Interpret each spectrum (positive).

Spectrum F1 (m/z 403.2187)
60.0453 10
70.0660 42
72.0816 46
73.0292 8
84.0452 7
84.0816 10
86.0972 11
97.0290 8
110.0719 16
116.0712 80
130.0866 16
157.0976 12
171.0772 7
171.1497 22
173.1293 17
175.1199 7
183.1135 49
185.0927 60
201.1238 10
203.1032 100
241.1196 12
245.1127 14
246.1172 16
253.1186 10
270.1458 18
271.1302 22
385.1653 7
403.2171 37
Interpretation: Likely formula C17H30N4O7 ([M+H]+, ion C17H31N4O7+). Class: Polypeptides. Confidence 1.00. It comes off at 5.5 min.
Annotated peaks: 403.2171: C17H31N4O7+ precursor; 271.1302: C12H19N2O5+; 270.1458: C12H20N3O4+; 253.1186: C12H17N2O4+; 241.1196: C11H17N2O4+; 203.1032: C8H15N2O4+; 201.1238: C9H17N2O3+; 185.0927: C8H13N2O3+; 183.1135: C9H15N2O2+; 175.1199: C6H15N4O2+; 173.1293: C8H17N2O2+; 171.1497: C9H19N2O+; 171.0772: C7H11N2O3+; 157.0976: C7H13N2O2+; 130.0866: C6H12NO2+; 116.0712: C5H10NO2+; 110.0719: C5H8N3+; 97.0290: C5H5O2+; 86.0972: C5H12N+; 84.0816: C5H10N+; 84.0452: C4H6NO+; 73.0292: C3H5O2+; 72.0816: C4H10N+; 70.0660: C4H8N+; 60.0453: C2H6NO+

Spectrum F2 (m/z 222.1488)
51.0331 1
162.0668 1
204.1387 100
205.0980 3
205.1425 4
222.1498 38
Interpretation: Composition C13H20NO2+; not identified further. Confidence 0.98. It comes off at 5.5 min.
Annotated peaks: 222.1498: C13H20NO2+ precursor; 204.1387: C13H18NO+ (loss of H2O)

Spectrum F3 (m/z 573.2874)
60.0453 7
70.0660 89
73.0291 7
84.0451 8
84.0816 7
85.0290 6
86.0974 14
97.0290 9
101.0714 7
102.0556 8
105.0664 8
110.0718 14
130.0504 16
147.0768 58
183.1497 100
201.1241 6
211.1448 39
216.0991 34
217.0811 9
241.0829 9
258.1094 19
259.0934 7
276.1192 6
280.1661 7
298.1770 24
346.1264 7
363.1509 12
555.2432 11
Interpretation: Likely formula C24H40N6O10 ([M+H]+, ion C24H41N6O10+). Class: Polypeptides. Confidence 1.00. It comes off at 5.5 min.
Annotated peaks: 346.1264: C13H20N3O8+; 298.1770: C14H24N3O4+; 280.1661: C14H22N3O3+; 259.0934: C10H15N2O6+; 258.1094: C10H16N3O5+; 241.0829: C10H13N2O5+; 216.0991: C8H14N3O4+; 211.1448: C11H19N2O2+; 201.1241: C9H17N2O3+; 183.1497: C10H19N2O+; 147.0768: C5H11N2O3+; 130.0504: C5H8NO3+; 110.0718: C5H8N3+; 105.0664: C3H9N2O2+; 102.0556: C4H8NO2+; 101.0714: C4H9N2O+; 97.0290: C5H5O2+; 86.0974: C5H12N+; 85.0290: C4H5O2+; 84.0816: C5H10N+; 84.0451: C4H6NO+; 73.0291: C3H5O2+; 70.0660: C4H8N+; 60.0453: C2H6NO+

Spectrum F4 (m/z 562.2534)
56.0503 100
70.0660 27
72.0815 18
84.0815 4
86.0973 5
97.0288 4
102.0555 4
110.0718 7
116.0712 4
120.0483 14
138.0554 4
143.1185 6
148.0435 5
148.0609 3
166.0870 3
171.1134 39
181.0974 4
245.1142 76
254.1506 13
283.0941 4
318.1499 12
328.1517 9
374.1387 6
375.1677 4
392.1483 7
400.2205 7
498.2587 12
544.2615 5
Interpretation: Likely formula C23H39N5O9S ([M+H]+, ion C23H40N5O9S+). Confidence 1.00. It comes off at 5.6 min.
Annotated peaks: 498.2587: C22H36N5O8+ (loss of CH4OS); 400.2205: C17H30N5O6+; 374.1387: C15H24N3O6S+; 328.1517: C14H22N3O6+; 254.1506: C12H20N3O3+; 245.1142: C10H17N2O5+; 171.1134: C8H15N2O2+; 148.0435: C5H10NO2S+; 143.1185: C7H15N2O+; 120.0483: C4H10NOS+; 116.0712: C5H10NO2+; 110.0718: C5H8N3+; 102.0555: C4H8NO2+; 86.0973: C5H12N+; 84.0815: C5H10N+; 72.0815: C4H10N+; 70.0660: C4H8N+; 56.0503: C3H6N+

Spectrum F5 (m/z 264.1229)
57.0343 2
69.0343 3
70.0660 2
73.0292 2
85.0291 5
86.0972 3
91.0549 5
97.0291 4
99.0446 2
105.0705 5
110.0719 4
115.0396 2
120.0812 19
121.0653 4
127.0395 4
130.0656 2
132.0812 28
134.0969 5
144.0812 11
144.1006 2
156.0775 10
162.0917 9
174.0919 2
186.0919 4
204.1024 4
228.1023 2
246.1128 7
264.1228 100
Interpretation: Composition C14H18NO4+; not identified further. Confidence 0.99. It comes off at 5.6 min.
Annotated peaks: 264.1228: C14H18NO4+ precursor; 246.1128: C14H16NO3+ (loss of H2O); 228.1023: C14H14NO2+ (loss of 2 H2O); 204.1024: C12H14NO2+ (loss of C2H4O2); 186.0919: C12H12NO+ (loss of C2H6O3); 174.0919: C11H12NO+ (loss of C3H6O3); 162.0917: C10H12NO+; 144.0812: C10H10N+; 134.0969: C9H12N+; 132.0812: C9H10N+; 130.0656: C9H8N+; 127.0395: C6H7O3+; 121.0653: C8H9O+; 120.0812: C8H10N+; 115.0396: C5H7O3+; 105.0705: C8H9+; 99.0446: C5H7O2+; 97.0291: C5H5O2+; 91.0549: C7H7+; 86.0972: C5H12N+; 85.0291: C4H5O2+; 73.0292: C3H5O2+; 70.0660: C4H8N+; 69.0343: C4H5O+; 57.0343: C3H5O+

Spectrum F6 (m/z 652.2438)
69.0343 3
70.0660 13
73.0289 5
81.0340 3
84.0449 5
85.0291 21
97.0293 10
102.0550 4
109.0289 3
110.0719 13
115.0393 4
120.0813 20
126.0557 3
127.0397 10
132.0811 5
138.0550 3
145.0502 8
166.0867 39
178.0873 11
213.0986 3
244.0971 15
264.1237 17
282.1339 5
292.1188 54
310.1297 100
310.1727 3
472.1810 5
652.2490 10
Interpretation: Likely formula C27H41NO17 ([M+H]+, ion C27H42NO17+). Confidence 0.94. It comes off at 5.6 min.
Annotated peaks: 652.2490: C27H42NO17+ precursor; 310.1297: C15H20NO6+; 292.1188: C15H18NO5+; 282.1339: C14H20NO5+; 264.1237: C14H18NO4+; 244.0971: C14H14NO3+; 178.0873: C10H12NO2+; 166.0867: C9H12NO2+; 145.0502: C6H9O4+; 132.0811: C9H10N+; 127.0397: C6H7O3+; 120.0813: C8H10N+; 115.0393: C5H7O3+; 97.0293: C5H5O2+; 85.0291: C4H5O2+; 84.0449: C4H6NO+; 73.0289: C3H5O2+; 70.0660: C4H8N+

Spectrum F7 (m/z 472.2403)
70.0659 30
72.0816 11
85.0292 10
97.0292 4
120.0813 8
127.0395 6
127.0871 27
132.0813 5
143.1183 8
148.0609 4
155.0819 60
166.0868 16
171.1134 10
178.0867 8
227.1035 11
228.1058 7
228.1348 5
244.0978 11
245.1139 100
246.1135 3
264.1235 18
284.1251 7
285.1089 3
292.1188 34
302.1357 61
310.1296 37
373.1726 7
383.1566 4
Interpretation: Likely formula C20H33N5O8 ([M+H]+, ion C20H34N5O8+). Class: Polypeptides. Confidence 1.00. It comes off at 5.6 min.
Possible structures for C20H33N5O8 [M+H]+ (probability): CC(NC(=O)C(N)C(C)C)C(=O)NCC(=O)N1CCCC1C(=O)NC(CCC(=O)O)C(=O)O (in silico): 10%; something else: 90%
Annotated peaks: 383.1566: C16H23N4O7+ (loss of C4H11NO); 373.1726: C15H25N4O7+ (loss of C5H9NO); 310.1296: C15H20NO6+; 302.1357: C12H20N3O6+; 292.1188: C15H18NO5+; 284.1251: C12H18N3O5+; 264.1235: C14H18NO4+; 245.1139: C10H17N2O5+; 244.0978: C14H14NO3+; 228.1348: C10H18N3O3+; 227.1035: C10H15N2O4+; 178.0867: C10H12NO2+; 171.1134: C8H15N2O2+; 166.0868: C9H12NO2+; 155.0819: C7H11N2O2+; 148.0609: C5H10NO4+; 143.1183: C7H15N2O+; 132.0813: C9H10N+; 127.0871: C6H11N2O+; 127.0395: C6H7O3+; 120.0813: C8H10N+; 97.0292: C5H5O2+; 85.0292: C4H5O2+; 72.0816: C4H10N+; 70.0659: C4H8N+

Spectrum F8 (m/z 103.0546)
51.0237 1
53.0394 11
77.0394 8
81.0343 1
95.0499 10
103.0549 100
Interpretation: Composition C8H7+; not identified further. Confidence 1.00. It comes off at 5.6 min.
Annotated peaks: 103.0549: C8H7+ precursor; 77.0394: C6H5+ (loss of C2H2); 53.0394: C4H5+ (loss of C4H2); 51.0237: C4H3+ (loss of C4H4)

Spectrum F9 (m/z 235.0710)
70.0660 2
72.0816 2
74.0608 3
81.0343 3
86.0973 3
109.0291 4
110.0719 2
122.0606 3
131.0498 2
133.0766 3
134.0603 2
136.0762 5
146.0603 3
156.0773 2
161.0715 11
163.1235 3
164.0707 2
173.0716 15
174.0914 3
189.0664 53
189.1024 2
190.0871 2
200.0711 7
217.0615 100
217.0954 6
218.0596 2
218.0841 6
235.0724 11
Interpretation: Likely formula C11H10N2O4 ([M+H]+, ion C11H11N2O4+). Confidence 0.95. It comes off at 5.6 min.
Annotated peaks: 235.0724: C11H11N2O4+ precursor; 217.0615: C11H9N2O3+ (loss of H2O); 189.0664: C10H9N2O2+ (loss of CH2O2); 173.0716: C10H9N2O+ (loss of CH2O3); 161.0715: C9H9N2O+ (loss of C2H2O3); 136.0762: C8H10NO+ (loss of C3HNO3); 109.0291: C6H5O2+

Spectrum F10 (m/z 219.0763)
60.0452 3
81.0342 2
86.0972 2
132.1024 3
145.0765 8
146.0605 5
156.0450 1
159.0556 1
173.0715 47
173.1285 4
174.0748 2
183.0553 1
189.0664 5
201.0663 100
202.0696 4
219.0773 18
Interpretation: Likely formula C11H10N2O3 ([M+H]+, ion C11H11N2O3+). Confidence 0.95. It comes off at 5.6 min.
Annotated peaks: 219.0773: C11H11N2O3+ precursor; 201.0663: C11H9N2O2+ (loss of H2O); 189.0664: C10H9N2O2+ (loss of CH2O); 173.0715: C10H9N2O+ (loss of CH2O2); 146.0605: C9H8NO+ (loss of C2H3NO2); 145.0765: C9H9N2+ (loss of C2H2O3)

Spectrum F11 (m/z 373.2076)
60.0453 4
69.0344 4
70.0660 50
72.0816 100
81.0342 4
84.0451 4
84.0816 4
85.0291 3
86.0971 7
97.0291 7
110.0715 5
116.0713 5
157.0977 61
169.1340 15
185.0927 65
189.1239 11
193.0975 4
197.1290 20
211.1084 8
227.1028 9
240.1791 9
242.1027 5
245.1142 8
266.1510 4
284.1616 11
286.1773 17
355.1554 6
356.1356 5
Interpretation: Likely formula C16H28N4O6 ([M+H]+, ion C16H29N4O6+). Confidence 1.00. It comes off at 5.6 min.
Possible structures for C16H28N4O6 [M+H]+ (probability): CC(NC(=O)C(NC(=O)C1CCCN1C(=O)C(N)CO)C(C)C)C(=O)O (in silico): 18%; something else: 82%
Annotated peaks: 286.1773: C13H24N3O4+ (loss of C3H5NO2); 284.1616: C13H22N3O4+ (loss of C3H7NO2); 245.1142: C10H17N2O5+; 242.1027: C11H16NO5+; 227.1028: C10H15N2O4+; 211.1084: C10H15N2O3+; 197.1290: C10H17N2O2+; 189.1239: C8H17N2O3+; 185.0927: C8H13N2O3+; 169.1340: C9H17N2O+; 157.0977: C7H13N2O2+; 116.0713: C5H10NO2+; 110.0715: C5H8N3+; 97.0291: C5H5O2+; 86.0971: C5H12N+; 84.0816: C5H10N+; 72.0816: C4H10N+; 70.0660: C4H8N+

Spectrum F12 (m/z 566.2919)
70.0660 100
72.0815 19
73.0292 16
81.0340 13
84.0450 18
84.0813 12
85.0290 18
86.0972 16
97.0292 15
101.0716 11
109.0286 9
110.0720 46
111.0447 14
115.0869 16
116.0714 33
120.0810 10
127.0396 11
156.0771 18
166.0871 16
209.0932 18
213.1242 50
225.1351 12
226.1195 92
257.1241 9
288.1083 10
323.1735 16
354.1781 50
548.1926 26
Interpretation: Likely formula C25H39N7O8 ([M+H]+, ion C25H40N7O8+). Class: Polypeptides. Confidence 0.97. It comes off at 5.6 min.
Annotated peaks: 354.1781: C15H24N5O5+; 323.1735: C15H23N4O4+; 288.1083: C12H18NO7+; 257.1241: C9H21O8+; 226.1195: C10H16N3O3+; 213.1242: C10H17N2O3+; 209.0932: C10H13N2O3+; 166.0871: C9H12NO2+; 156.0771: C6H10N3O2+; 127.0396: C6H7O3+; 120.0810: C8H10N+; 116.0714: C5H10NO2+; 115.0869: C5H11N2O+; 111.0447: C6H7O2+; 110.0720: C5H8N3+; 109.0286: C6H5O2+; 101.0716: C4H9N2O+; 97.0292: C5H5O2+; 86.0972: C5H12N+; 85.0290: C4H5O2+; 84.0813: C5H10N+; 84.0450: C4H6NO+; 81.0340: C5H5O+; 73.0292: C3H5O2+; 72.0815: C4H10N+; 70.0660: C4H8N+

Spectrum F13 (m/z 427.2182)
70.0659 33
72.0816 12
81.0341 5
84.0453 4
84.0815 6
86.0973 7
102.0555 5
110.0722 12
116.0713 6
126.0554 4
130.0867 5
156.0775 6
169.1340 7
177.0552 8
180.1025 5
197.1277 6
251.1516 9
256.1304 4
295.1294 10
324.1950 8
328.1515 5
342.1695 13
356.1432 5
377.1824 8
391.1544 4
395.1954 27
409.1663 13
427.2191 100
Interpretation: Composition C19H31N4O7+; not identified further. Another ion of the same compound would help confirm this. Confidence 0.93. It comes off at 5.6 min.
Annotated peaks: 427.2191: C19H31N4O7+ precursor; 395.1954: C18H27N4O6+ (loss of CH4O); 377.1824: C18H25N4O5+ (loss of CH6O2); 328.1515: C14H22N3O6+ (loss of C5H9NO); 295.1294: C14H19N2O5+; 256.1304: C11H18N3O4+; 251.1516: C12H19N4O2+; 180.1025: C10H14NO2+; 177.0552: C10H9O3+; 169.1340: C9H17N2O+; 156.0775: C6H10N3O2+; 130.0867: C6H12NO2+; 126.0554: C6H8NO2+; 116.0713: C5H10NO2+; 110.0722: C5H8N3+; 102.0555: C4H8NO2+; 86.0973: C5H12N+; 84.0815: C5H10N+; 84.0453: C4H6NO+; 81.0341: C5H5O+; 72.0816: C4H10N+; 70.0659: C4H8N+

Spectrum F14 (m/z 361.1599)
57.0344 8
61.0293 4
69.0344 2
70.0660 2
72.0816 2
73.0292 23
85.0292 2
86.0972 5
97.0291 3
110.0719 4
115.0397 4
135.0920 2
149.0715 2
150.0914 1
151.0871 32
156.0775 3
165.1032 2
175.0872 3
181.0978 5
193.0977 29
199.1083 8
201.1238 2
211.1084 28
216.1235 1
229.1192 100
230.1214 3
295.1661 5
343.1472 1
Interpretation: Best ion formula, uncertain: C15H25N2O8+. Confidence 0.56. It comes off at 5.6 min.
Annotated peaks: 229.1192: C10H17N2O4+; 211.1084: C10H15N2O3+; 199.1083: C9H15N2O3+; 193.0977: C10H13N2O2+; 181.0978: C9H13N2O2+; 151.0871: C8H11N2O+; 86.0972: C5H12N+; 73.0292: C3H5O2+; 57.0344: C3H5O+

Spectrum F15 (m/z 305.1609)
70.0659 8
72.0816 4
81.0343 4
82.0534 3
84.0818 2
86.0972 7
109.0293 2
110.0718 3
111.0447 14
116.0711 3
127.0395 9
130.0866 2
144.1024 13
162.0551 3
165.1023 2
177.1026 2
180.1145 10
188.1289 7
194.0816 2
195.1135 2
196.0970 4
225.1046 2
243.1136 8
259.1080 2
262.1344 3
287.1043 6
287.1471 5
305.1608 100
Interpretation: Formula C15H20N4O3 ([M+H]+), rings plus double bonds: 8. No structure assigned. It comes off at 5.6 min.
Annotated peaks: 305.1608: C15H21N4O3+ precursor; 259.1080: C14H15N2O3+ (loss of CH6N2); 243.1136: C14H15N2O2+ (loss of CH6N2O); 196.0970: C10H14NO3+; 195.1135: C10H15N2O2+; 194.0816: C10H12NO3+; 188.1289: C9H18NO3+; 180.1145: C9H14N3O+; 177.1026: C10H13N2O+; 165.1023: C9H13N2O+; 162.0551: C9H8NO2+; 144.1024: C7H14NO2+; 130.0866: C6H12NO2+; 127.0395: C6H7O3+; 116.0711: C5H10NO2+; 111.0447: C6H7O2+; 110.0718: C5H8N3+; 109.0293: C6H5O2+; 86.0972: C5H12N+; 84.0818: C5H10N+; 81.0343: C5H5O+; 72.0816: C4H10N+; 70.0659: C4H8N+

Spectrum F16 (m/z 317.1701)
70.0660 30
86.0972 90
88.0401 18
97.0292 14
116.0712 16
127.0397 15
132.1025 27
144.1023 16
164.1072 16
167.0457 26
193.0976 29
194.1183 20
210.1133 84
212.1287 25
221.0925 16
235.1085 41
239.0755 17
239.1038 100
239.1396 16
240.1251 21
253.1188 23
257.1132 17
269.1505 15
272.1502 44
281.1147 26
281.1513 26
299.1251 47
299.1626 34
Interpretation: Composition C14H25N2O6+; not identified further. Confidence 0.99. It comes off at 5.6 min.
Annotated peaks: 299.1626: C14H23N2O5+ (loss of H2O); 281.1513: C14H21N2O4+ (loss of 2 H2O); 272.1502: C13H22NO5+ (loss of CH3NO); 269.1505: C13H21N2O4+ (loss of CH4O2); 253.1188: C12H17N2O4+ (loss of C2H8O2); 239.1396: C12H19N2O3+ (loss of C2H6O3); 239.1038: C11H15N2O4+ (loss of C3H10O2); 235.1085: C12H15N2O3+ (loss of C2H10O3); 221.0925: C11H13N2O3+ (loss of C3H12O3); 212.1287: C11H18NO3+; 210.1133: C11H16NO3+; 194.1183: C11H16NO2+; 167.0457: C7H7N2O3+; 164.1072: C10H14NO+; 144.1023: C7H14NO2+; 132.1025: C6H14NO2+; 127.0397: C6H7O3+; 116.0712: C5H10NO2+; 97.0292: C5H5O2+; 88.0401: C3H6NO2+; 86.0972: C5H12N+; 70.0660: C4H8N+

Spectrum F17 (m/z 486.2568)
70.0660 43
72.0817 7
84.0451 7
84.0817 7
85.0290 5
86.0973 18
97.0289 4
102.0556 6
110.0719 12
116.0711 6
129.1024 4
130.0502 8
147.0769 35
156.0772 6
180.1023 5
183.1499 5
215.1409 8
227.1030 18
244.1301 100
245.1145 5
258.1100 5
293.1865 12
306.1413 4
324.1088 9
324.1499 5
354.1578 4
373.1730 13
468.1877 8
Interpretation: Likely formula C21H35N5O8 ([M+H]+, ion C21H36N5O8+). Confidence 1.00. It comes off at 5.7 min.
Annotated peaks: 373.1730: C15H25N4O7+; 354.1578: C18H20N5O3+; 324.1088: C15H18NO7+; 293.1865: C16H25N2O3+; 258.1100: C10H16N3O5+; 245.1145: C10H17N2O5+; 244.1301: C10H18N3O4+; 227.1030: C10H15N2O4+; 215.1409: C10H19N2O3+; 183.1499: C10H19N2O+; 180.1023: C10H14NO2+; 156.0772: C6H10N3O2+; 147.0769: C5H11N2O3+; 130.0502: C5H8NO3+; 129.1024: C6H13N2O+; 116.0711: C5H10NO2+; 110.0719: C5H8N3+; 102.0556: C4H8NO2+; 97.0289: C5H5O2+; 86.0973: C5H12N+; 85.0290: C4H5O2+; 84.0817: C5H10N+; 84.0451: C4H6NO+; 72.0817: C4H10N+; 70.0660: C4H8N+

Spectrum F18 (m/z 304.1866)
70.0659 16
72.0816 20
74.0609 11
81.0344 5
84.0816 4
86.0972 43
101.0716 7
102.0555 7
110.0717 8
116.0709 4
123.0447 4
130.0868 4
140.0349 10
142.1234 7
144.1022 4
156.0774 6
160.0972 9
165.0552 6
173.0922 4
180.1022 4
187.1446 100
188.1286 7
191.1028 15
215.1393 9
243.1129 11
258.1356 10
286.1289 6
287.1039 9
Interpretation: Likely formula C13H25N3O5 ([M+H]+, ion C13H26N3O5+). Class: Polypeptides. Confidence 0.92. It comes off at 5.7 min.
Possible structures for C13H25N3O5 [M+H]+ (probability): Thr-Leu-Ala, CC(C)CC(NC(=O)C(N)C(C)O)C(=O)NC(C)C(=O)O: 29%; Thr-Ile-Ala, CCC(C)C(NC(=O)C(N)C(C)O)C(=O)NC(C)C(=O)O: 12%; something else: 59%
Annotated peaks: 258.1356: C12H20NO5+ (loss of CH6N2); 215.1393: C10H19N2O3+ (loss of C3H7NO2); 191.1028: C7H15N2O4+; 188.1286: C9H18NO3+; 187.1446: C9H19N2O2+; 180.1022: C10H14NO2+; 173.0922: C7H13N2O3+; 165.0552: C9H9O3+; 160.0972: C7H14NO3+; 156.0774: C6H10N3O2+; 144.1022: C7H14NO2+; 142.1234: C8H16NO+; 140.0349: C6H6NO3+; 123.0447: C7H7O2+; 116.0709: C5H10NO2+; 110.0717: C5H8N3+; 102.0555: C4H8NO2+; 101.0716: C4H9N2O+; 86.0972: C5H12N+; 84.0816: C5H10N+; 81.0344: C5H5O+; 74.0609: C3H8NO+; 72.0816: C4H10N+; 70.0659: C4H8N+

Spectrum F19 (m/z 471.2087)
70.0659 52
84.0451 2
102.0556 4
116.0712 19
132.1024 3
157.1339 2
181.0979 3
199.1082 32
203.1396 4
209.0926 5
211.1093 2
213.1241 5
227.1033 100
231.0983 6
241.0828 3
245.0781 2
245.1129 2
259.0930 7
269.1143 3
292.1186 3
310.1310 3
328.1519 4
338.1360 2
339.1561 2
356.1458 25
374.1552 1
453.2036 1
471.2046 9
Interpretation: Likely formula C20H30N4O9 ([M+H]+, ion C20H31N4O9+). Class: Polypeptides. Confidence 1.00. It comes off at 5.7 min.
Annotated peaks: 356.1458: C15H22N3O7+; 259.0930: C10H15N2O6+; 231.0983: C9H15N2O5+; 227.1033: C10H15N2O4+; 213.1241: C10H17N2O3+; 209.0926: C10H13N2O3+; 203.1396: C9H19N2O3+; 199.1082: C9H15N2O3+; 116.0712: C5H10NO2+; 102.0556: C4H8NO2+; 70.0659: C4H8N+

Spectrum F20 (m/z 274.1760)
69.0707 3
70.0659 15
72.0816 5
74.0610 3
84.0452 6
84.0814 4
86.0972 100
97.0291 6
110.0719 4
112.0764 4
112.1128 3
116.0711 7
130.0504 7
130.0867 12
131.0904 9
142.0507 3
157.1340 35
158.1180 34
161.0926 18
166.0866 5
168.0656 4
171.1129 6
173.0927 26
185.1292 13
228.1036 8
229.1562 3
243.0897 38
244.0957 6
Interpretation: Likely formula C12H23N3O4 ([M+H]+, ion C12H24N3O4+). Confidence 0.98. It comes off at 5.7 min.
Annotated peaks: 185.1292: C9H17N2O2+ (loss of C3H7NO2); 173.0927: C7H13N2O3+; 171.1129: C8H15N2O2+; 166.0866: C9H12NO2+; 161.0926: C6H13N2O3+; 158.1180: C8H16NO2+; 157.1340: C8H17N2O+; 130.0867: C6H12NO2+; 130.0504: C5H8NO3+; 116.0711: C5H10NO2+; 112.0764: C6H10NO+; 110.0719: C5H8N3+; 97.0291: C5H5O2+; 86.0972: C5H12N+; 84.0452: C4H6NO+; 72.0816: C4H10N+; 70.0659: C4H8N+

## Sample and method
Source given for the study: cereal vinegar sediment (food)
Mass spectrometer: Q Exactive HF-X
Sample metadata: method: positive mode, HSS T3, Q Exactive HF-X; material: cereal vinegar sediment; extract: 80% methanol
Dataset: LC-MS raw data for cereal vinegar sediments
Keywords: cereal vinegar sediment, LC-MS
